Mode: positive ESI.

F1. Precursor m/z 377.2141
55.0300, 15 C2H3N2+;
55.0550, 3;
59.0611, 12 C2H7N2+;
69.0454, 6 C3H5N2+;
74.0973, 3;
76.0401, 3;
81.0703, 3;
85.9701, 2;
91.0550, 5 C7H7+;
100.1126, 46 C6H14N+;
107.0855, 3;
109.0652, 3;
109.1014, 3;
114.1281, 3;
147.1164, 4;
163.0727, 56 C6H7N6+;
169.1038, 3;
177.0883, 75;
207.0988, 100;
208.1013, 6;
239.1247, 23 C8H19N2O6+;
253.1413, 4;
269.1350, 32;
270.1379, 4;
283.1510, 31 C11H19N6O3+;
284.1558, 4;
287.1458, 4;
301.1602, 5;
324.1812, 3;
343.1898, 4;
345.1861, 3;
363.1991, 6 C13H27N6O6+;
373.6964, 3
Annotation?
C14H28N6O6, seen as [M+H]+; assigned to COCN(CO)c1nc(N(COC)COC)nc(N(COC)COC)n1. Likely class: Organonitrogen compounds. Confidence 0.92. tR 6.5 min.
Ranked candidates for C14H28N6O6 [M+H]+: COCN(CO)c1nc(N(COC)COC)nc(N(COC)COC)n1 92%; none of these 8%

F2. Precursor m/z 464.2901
55.0552, 1;
59.0499, 4;
59.0612, 4;
69.0709, 1;
73.0652, 1;
79.0549, 1;
82.0657, 4 C5H8N+;
86.0970, 1;
87.0445, 1;
91.0549, 6 C7H7+;
92.0499, 2 C6H6N+;
93.0704, 1;
96.0813, 6 C6H10N+;
100.1125, 12;
105.0702, 15 C8H9+;
106.0735, 1;
115.0544, 1;
117.0700, 8 C9H9+;
119.0607, 1;
119.0856, 5 C9H11+;
121.0648, 7 C8H9O+;
131.0856, 2 C10H11+;
133.0757, 3 C8H9N2+;
145.1013, 27 C11H13+;
146.1084, 3 C11H14+•;
147.1168, 1 C11H15+;
163.1120, 1;
185.1069, 5 C12H13N2+;
186.1119, 1;
191.1059, 10 C10H13N3O+•;
257.1654, 2 C16H21N2O+;
272.1644, 7 C17H22NO2+;
279.2022, 1;
362.0065, 1;
462.2737, 3;
464.2904, 100 C28H38N3O3+ precursor
Annotation?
C28H37N3O3, [M+H]+: Bilastine or an isomer (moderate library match). CCOCCn1c(C2CCN(CCc3ccc(C(C)(C)C(=O)O)cc3)CC2)nc2ccccc21. tR 6.6 min.

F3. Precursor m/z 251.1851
55.0552, 14 C4H7+;
57.0708, 25 C4H9+;
59.0501, 18 C3H7O+;
67.0550, 3;
69.0705, 2;
73.0654, 3 C4H9O+;
79.0549, 3;
81.0705, 3;
83.0864, 3 C6H11+;
89.0603, 100 C4H9O2+;
90.0634, 3;
91.0547, 2;
93.0703, 4;
95.0495, 4;
95.0860, 2;
101.0965, 16 C6H13O+;
104.1075, 4;
105.0702, 4;
107.0495, 4;
107.0705, 8 C4H11O3+;
130.0654, 3;
133.0859, 19 C6H13O3+;
145.1225, 10 C8H17O2+;
146.0605, 14;
151.0958, 3 C6H15O4+;
158.0598, 3;
175.1123, 8;
177.1128, 3 C8H17O4+;
195.1226, 2 C8H19O5+;
205.7930, 2;
208.0958, 2;
233.1174, 2;
233.1526, 2;
251.1850, 5 C12H27O5+ precursor
Annotation?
Formula C12H26O5, ion [M+H]+. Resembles Tetraethyleneglycol monobutyl ether (CCCCOCCOCCOCCOCCO) but not peak for peak; possibly an isomer. tR 6.2 min.

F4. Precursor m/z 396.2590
57.0344, 33 C3H5O+;
59.0500, 12 C3H7O+;
59.0613, 15;
69.0343, 2;
69.0706, 9 C5H9+;
71.0502, 2;
75.0447, 17 C3H7O2+;
79.0549, 4;
93.0702, 2;
95.0498, 2;
97.0654, 13 C6H9O+;
100.1124, 18;
109.0649, 2;
113.0602, 7 C6H9O2+;
115.0757, 100 C6H11O2+;
116.0791, 10;
119.0856, 2;
131.0702, 4;
171.1019, 12 C9H15O3+;
173.1172, 2;
231.7316, 2;
361.2222, 4
Identity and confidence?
Likely formula C18H34O8 ([M+NH4]+, ion C18H38NO8+). Confidence 0.93. tR 5.7 min.

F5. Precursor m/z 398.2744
55.0187, 2;
55.0551, 3;
57.0344, 78 C3H5O+;
58.0377, 2;
59.0500, 48 C3H7O+;
59.0612, 23;
63.0557, 2;
67.0549, 2;
69.0342, 2;
69.0704, 4 C5H9+;
73.0290, 15 C3H5O2+;
75.0448, 31 C3H7O2+;
81.0704, 2;
87.0447, 2;
89.0602, 3;
91.0544, 3;
95.0497, 3;
97.0650, 18 C6H9O+;
99.0444, 4;
99.0810, 12 C6H11O+;
100.1126, 21;
101.1160, 2;
113.0601, 10 C6H9O2+;
115.0756, 100 C6H11O2+;
116.0786, 4;
117.0911, 3;
131.0703, 15 C6H11O3+;
133.0858, 18 C6H13O3+;
173.1175, 19 C9H17O3+;
189.1121, 9 C9H17O4+;
247.1529, 16;
305.1951, 5;
363.2367, 11;
381.2476, 11;
388.7948, 3
Best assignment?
Ion formula C18H40NO8+; adduct and structure open. Confidence 0.99. tR 5.6 min.

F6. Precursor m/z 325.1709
55.0551, 3;
58.0660, 13 C3H8N+ dimethyliminium;
59.0499, 7 C3H7O+;
83.0299, 4;
85.0653, 5 C5H9O+;
99.0443, 5;
100.1125, 12 C6H14N+;
109.0451, 100 C7H6F+ fluorobenzyl;
110.0484, 3;
115.0751, 7;
116.0496, 13 C8H6N+;
166.0653, 4;
227.0728, 4;
234.0719, 7;
246.0704, 4;
247.0780, 5;
262.1020, 17;
263.1052, 2;
275.0918, 2;
307.1170, 6;
307.1559, 2;
325.1708, 82 C20H22FN2O+ precursor
What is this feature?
C20H21FN2O, seen as [M+H]+; assigned to Citalopram, CN(C)CCCC1(c2ccc(F)cc2)OCc2cc(C#N)ccc21. Confidence 0.94. tR 6.4 min.
Ranked candidates for C20H21FN2O [M+H]+: Citalopram, CN(C)CCCC1(c2ccc(F)cc2)OCc2cc(C#N)ccc21 94%; none of these 6%

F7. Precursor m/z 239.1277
55.0187, 6 C3H3O+;
55.0552, 36 C4H7+;
57.0707, 18 C4H9+;
67.0549, 7 C5H7+;
69.0707, 14 C5H9+;
79.0548, 9 C6H7+;
81.0705, 14 C6H9+;
83.0497, 22 C5H7O+;
83.0861, 9 C6H11+;
85.0290, 100 C4H5O2+;
89.0603, 45 C4H9O2+;
91.0547, 8 C7H7+;
93.0705, 16 C7H9+;
95.0860, 24 C7H11+;
97.0652, 41 C6H9O+;
107.0859, 15 C8H11+;
109.0653, 9 C7H9O+;
113.0961, 7 C7H13O+;
121.0650, 6 C8H9O+;
125.0962, 61 C8H13O+;
133.0857, 6 C6H13O3+;
137.0962, 39 C9H13O+;
139.0756, 14 C8H11O2+;
153.0909, 5 C9H13O2+;
155.1068, 8 C9H15O2+;
161.0964, 18 C11H13O+;
163.0758, 9 C10H11O2+;
179.1065, 17 C11H15O2+;
181.0856, 7 C10H13O3+;
197.1166, 16;
197.1730, 47;
198.1856, 91;
199.1887, 16;
203.1062, 7 C13H15O2+;
221.1173, 28 C13H17O3+;
239.1271, 7 C13H19O4+ precursor
What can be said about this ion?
Likely formula C13H18O4 ([M+H]+, ion C13H19O4+). Confidence 0.98. tR 6.5 min.

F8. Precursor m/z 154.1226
55.0187, 2 C3H3O+;
55.0551, 9 C4H7+;
67.0550, 25 C5H7+;
69.0706, 7 C5H9+;
71.0498, 2 C4H7O+;
71.9524, 1;
72.9379, 12;
79.0548, 5 C6H7+;
81.0703, 6 C6H9+;
83.0495, 1 C5H7O+;
90.9480, 2;
91.0546, 2 C7H7+;
93.0702, 6 C7H9+;
95.0495, 9 C6H7O+;
95.0859, 14 C7H11+;
96.0812, 7 C6H10N+;
97.0652, 5 C6H9O+;
98.9847, 4;
102.0224, 6;
107.0011, 5;
107.0856, 2 C8H11+;
109.0653, 2 C7H9O+;
109.1015, 10 C8H13+;
111.0805, 4 C7H11O+;
112.1128, 1 C7H14N+;
113.0964, 2 C7H13O+;
113.9638, 8;
114.0916, 22 C6H12NO+;
114.1280, 9;
120.0327, 3;
125.0118, 2;
125.1072, 2;
130.0168, 9;
131.9742, 7;
148.0275, 5;
154.1227, 100 C9H16NO+ precursor
Best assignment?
Ion formula C9H16NO+; adduct and structure open. Confidence 0.97. tR 5.8 min.

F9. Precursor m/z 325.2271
56.0504, 5 C3H6N+;
58.0660, 6 C3H8N+;
65.0393, 4;
84.0813, 17 C5H10N+;
86.0970, 100 C5H12N+;
87.1002, 7;
91.0547, 98 C7H7+ benzyl/tropylium;
92.0579, 9;
98.9847, 5;
100.1125, 4;
233.1646, 17 C14H21N2O+;
234.1678, 3;
325.2269, 30 C21H29N2O+ precursor
Identity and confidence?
Denatonium, C21H29N2O, [M]+, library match (level 2). SMILES CC[N+](CC)(CC(=O)Nc1c(C)cccc1C)Cc1ccccc1. tR 6.7 min.

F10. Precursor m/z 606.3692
69.0343, 10 C4H5O+;
73.0291, 5 C3H5O2+;
73.0655, 3;
87.0446, 45 C4H7O2+;
89.0603, 100 C4H9O2+;
107.0708, 3;
113.0600, 23 C6H9O2+;
131.0707, 5 C6H11O3+;
133.0859, 40 C6H13O3+;
175.0969, 2;
177.1120, 6 C8H17O4+;
571.3307, 8;
606.3698, 37 C26H56NO14+ precursor
What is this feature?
Likely formula C26H52O14 ([M+NH4]+, ion C26H56NO14+). Confidence 0.96. tR 5.3 min.
Ranked candidates for C26H52O14 [M+NH4]+: COC(=O)CCOCCOCCOCCOCCOCCOCCOCCOCCOCCOCCOCCO 27%; OCCOCCOCCOCCOCCOCCOC=COCCOCCOCCOCCOCCOCCO (in silico) 4%; CC(=O)OCCOCCOCCOCCOCCOCCOCCOCCOCCOCCOCCOCCO (in silico) 3%; none of these 66%

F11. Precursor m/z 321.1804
53.0393, 3;
55.0186, 4 C3H3O+;
55.0551, 54 C4H7+;
59.0612, 6 C2H7N2+;
67.0550, 4 C5H7+;
69.0707, 3;
79.0550, 3;
81.0703, 3;
83.0495, 2;
83.0861, 32 C6H11+;
91.0550, 4;
93.0701, 3;
95.0493, 4;
97.0649, 3;
100.1125, 100 C6H14N+;
105.0700, 4 C8H9+;
108.0810, 76 C7H10N+;
109.0845, 4;
115.0755, 10 C6H11O2+;
126.0915, 23 C7H12NO+;
132.0812, 2;
136.0755, 27 C8H10NO+;
141.0697, 11 C11H9+;
150.0912, 45 C9H12NO+;
168.1020, 50 C9H14NO2+;
169.1048, 4;
178.0863, 27 C10H12NO2+;
184.0532, 3;
196.0965, 16 C10H14NO3+;
217.8629, 2;
261.1597, 3;
275.1754, 18 C16H23N2O2+;
280.7368, 3;
293.1848, 4;
303.1697, 28;
321.1805, 23 C17H25N2O4+ precursor
Identity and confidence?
Ion formula C17H25N2O4+; adduct and structure open. Confidence 0.96. tR 6.4 min.

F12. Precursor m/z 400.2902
53.0032, 2;
55.0187, 2;
55.0551, 6 C4H7+;
57.0344, 85 C3H5O+;
59.0500, 100 C3H7O+;
60.0533, 6;
69.0707, 3;
73.0291, 21 C3H5O2+;
75.0448, 42 C3H7O2+;
97.0653, 8 C6H9O+;
99.0808, 10 C6H11O+;
100.1125, 8;
113.0599, 11 C6H9O2+;
115.0756, 25 C6H11O2+;
117.0911, 13 C6H13O2+;
133.0860, 29 C6H13O3+;
134.0892, 3;
173.1171, 13 C9H17O3+;
191.1281, 15 C9H19O4+;
249.1693, 6;
383.2635, 71;
384.2669, 23
Identity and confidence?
Likely formula C18H38O8 ([M+NH4]+, ion C18H42NO8+). Confidence 0.98. tR 5.6 min.

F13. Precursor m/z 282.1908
55.0551, 24 C4H7+;
57.0708, 38 C4H9+;
59.0500, 52 C3H7O+;
59.0612, 14;
67.0549, 8 C5H7+;
69.0706, 6 C5H9+;
73.0656, 6 C4H9O+;
77.0605, 5 C3H9O2+;
79.0548, 7 C6H7+;
81.0706, 6 C6H9+;
83.0862, 14 C6H11+;
84.9601, 4;
86.0970, 15;
87.0446, 31 C4H7O2+;
89.0602, 70 C4H9O2+;
95.0500, 4 C6H7O+;
95.0861, 6 C7H11+;
101.0964, 15 C6H13O+;
103.0393, 100 C4H7O3+;
103.0756, 30 C5H11O2+;
105.0703, 6 C8H9+;
107.0707, 5 C4H11O3+;
116.1078, 5;
121.0488, 4;
133.0861, 5 C6H13O3+;
145.1223, 43 C8H17O2+;
147.0646, 4;
147.1016, 55 C7H15O3+;
159.1168, 5;
163.0965, 37 C7H15O4+;
163.1327, 5 C8H19O3+;
165.1120, 8 C7H17O4+;
191.0912, 11;
207.1582, 6;
209.1015, 13 C8H17O6+;
265.1647, 35 C12H25O6+
Which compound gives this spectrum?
Likely formula C12H24O6 ([M+NH4]+, ion C12H28NO6+). Likely class: Carboxylic acids and derivatives. Confidence 0.95. tR 6.4 min.
Ranked candidates for C12H24O6 [M+NH4]+: 2-[2-[2-(2-butoxyethoxy)ethoxy]ethoxy]acetic acid, CCCCOCCOCCOCCOCC(=O)O 51%; none of these 49%

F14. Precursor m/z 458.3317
53.0029, 2;
55.0188, 2;
55.0550, 3;
57.0344, 81 C3H5O+;
59.0500, 100 C3H7O+;
69.0704, 3;
73.0291, 19 C3H5O2+;
75.0447, 30 C3H7O2+;
79.0550, 2;
91.0397, 2;
97.0651, 4;
99.0809, 9 C6H11O+;
100.1125, 12;
113.0600, 7 C6H9O2+;
115.0755, 24 C6H11O2+;
117.0911, 4;
133.0856, 22 C6H13O3+;
173.1177, 8 C9H17O3+;
191.1279, 10 C9H19O4+;
197.1089, 2;
249.1692, 4;
388.7074, 2;
441.3060, 36 C21H45O9+;
441.8899, 2;
442.3098, 9;
450.9363, 2
What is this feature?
Likely formula C21H44O9 ([M+NH4]+, ion C21H48NO9+). Confidence 0.99. tR 6.7 min.
Ranked candidates for C21H44O9 [M+NH4]+: CC(O)COC(C)COCC(COCC(C)OCC(C)O)OCC(C)OCC(C)O 18%; CC(CO)OCC(C)OCC(C)OCC(C)OCC(C)OCC(C)OCC(O)CO 9%; CC(O)COC(CO)COC(C)COC(C)COC(C)COC(C)COC(C)CO (in silico) 5%; none of these 68%

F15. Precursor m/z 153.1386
55.0185, 1;
55.0550, 3 C4H7+;
60.0451, 4;
67.0549, 8 C5H7+;
69.0705, 3 C5H9+;
70.9803, 1;
72.0450, 3;
79.0548, 1;
81.0702, 1;
88.9907, 1;
91.0546, 1;
93.0705, 4 C7H9+;
95.0495, 1;
95.0860, 28 C7H11+;
96.0812, 3 C6H10N+;
101.0258, 1;
102.0221, 3;
106.0045, 1;
107.0009, 3;
107.0855, 1;
109.0647, 1;
109.1012, 3 C8H13+;
111.0808, 1;
112.1124, 1 C7H14N+;
119.0364, 1;
119.0858, 1;
120.0325, 1;
125.0966, 1;
125.1072, 1 C7H13N2+;
129.0203, 3;
130.0171, 5;
147.0305, 1;
148.0266, 1;
153.1386, 100 C9H17N2+ precursor
Which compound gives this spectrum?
Ion formula C9H17N2+; adduct and structure open. Confidence 1.00. tR 5.7 min.

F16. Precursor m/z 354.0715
53.0395, 17 C4H5+;
59.0612, 2;
65.0393, 1;
67.0185, 3;
67.0424, 2;
80.0501, 12;
81.0341, 1;
81.0704, 1;
82.0656, 2 C5H8N+;
83.0498, 1;
93.0577, 1;
95.0370, 2;
96.0447, 2 C5H6NO+;
100.1124, 6;
101.0599, 2;
108.0446, 8 C6H6NO+;
110.0604, 34 C6H8NO+;
111.0637, 2;
124.0392, 1 C6H6NO2+;
126.0551, 47 C6H8NO2+;
127.0587, 3;
135.0551, 3 C7H7N2O+;
136.0395, 2 C7H6NO2+;
136.0498, 1;
138.0549, 39 C7H8NO2+;
139.0594, 2;
140.0163, 3;
155.0033, 2;
156.0655, 11;
170.0269, 30 C7H8NO2S+;
171.0299, 1;
179.0824, 1;
185.0521, 12;
320.0826, 2;
321.0910, 5;
354.0714, 100 C15H14F2N3O3S+ precursor
Annotation?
Level 3: C15H13F2N3O3S | [M+H]+ | 4'-O-Demethyl pantoprazole sulfide or isomer | COc1c(CSc2nc3ccc(OC(F)F)cc3[nH]2)[nH]ccc1=O. tR 6.3 min.

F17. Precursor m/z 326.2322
56.0504, 24 C3H6N+;
59.0499, 3;
59.0613, 3;
72.0815, 13 C4H10N+ (piece *CNC(C)C);
74.0607, 38 C3H8NO+;
89.0391, 4 C7H5+;
91.0547, 7 C7H7+ benzyl/tropylium;
98.0970, 7 C6H12N+;
98.9846, 13;
100.1121, 6 C6H14N+;
105.0702, 4 C8H9+;
107.0497, 6 C7H7O+ hydroxybenzyl;
116.1072, 100 C6H14NO+ (piece *CC(O)CNC(C)C);
117.0555, 2;
117.1105, 5;
326.2320, 60 C18H32NO4+ precursor
What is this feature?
[M+H]+ of Bisoprolol (C18H31NO4); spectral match. O(CCOC(C)C)Cc1ccc(OCC(O)CNC(C)C)cc1. tR 5.1 min.

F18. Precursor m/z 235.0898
86.0971, 5;
95.0491, 2;
100.1124, 3;
106.0651, 4 C7H8N+;
107.0733, 10 C7H9N+•;
132.0682, 10 C8H8N2+•;
164.0402, 21 C8H8N2S+•;
165.0481, 88 C8H9N2S+;
166.0515, 6;
194.1539, 10;
217.1068, 3;
235.0898, 100 C12H15N2OS+ precursor
Best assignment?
Ion formula probably C12H15N2OS+. Confidence 0.64. tR 5.5 min.
Ranked candidates for C12H14N2OS [M+H]+: 3-[(6-methyl-1H-benzimidazol-2-yl)sulfanyl]butan-2-one, CC(=O)C(C)Sc1nc2ccc(C)cc2[nH]1 37%; none of these 63%

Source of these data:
Source given for the study: Water
Run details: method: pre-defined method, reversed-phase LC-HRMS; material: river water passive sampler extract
Keywords: Network
